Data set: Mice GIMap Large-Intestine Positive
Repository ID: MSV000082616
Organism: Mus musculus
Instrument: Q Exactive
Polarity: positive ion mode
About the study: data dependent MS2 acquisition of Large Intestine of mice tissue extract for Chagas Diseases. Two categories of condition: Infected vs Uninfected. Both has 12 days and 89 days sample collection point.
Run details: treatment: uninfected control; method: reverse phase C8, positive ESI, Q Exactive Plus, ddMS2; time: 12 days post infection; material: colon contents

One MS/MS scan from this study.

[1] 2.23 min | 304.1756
56.050;0.08 <C3H6N+>
60.045;0.04 <C2H6NO+>
60.081;0.16 <C3H10N+>
69.070;0.18 <C5H9+>
70.065;0.39 <C4H8N+>
72.081;0.20 <C4H10N+>
73.065;0.05 <C4H9O+>
74.060;0.20 <C3H8NO+>
84.044;0.07 <C4H6NO+>
84.081;0.17 <C5H10N+>
85.028;0.89 <C4H5O2+>
86.096;0.19 <C5H12N+>
97.065;0.14 <C6H9O+>
110.071;0.15
115.075;0.09 <C6H11O2+>
116.071;0.04 <C5H10NO2+>
120.081;0.10 <C8H10N+>
125.060;0.49 <C7H9O2+>
129.102;0.07
136.076;0.06 <C8H10NO+>
143.070;0.18 <C7H11O3+>
145.097;0.13
173.092;0.11
187.108;0.04
227.091;0.11 <C11H15O5+>
244.028;0.06
245.102;0.10 <C11H17O6+>
304.175;1.00 <C14H26NO6+ (precursor)>
ID: CAR 7:1;O2, C14H25NO6, [M+H]+; acylcarnitine by its class-specific fragments. Only the carbons, unsaturation and extra oxygens of the chain are known.
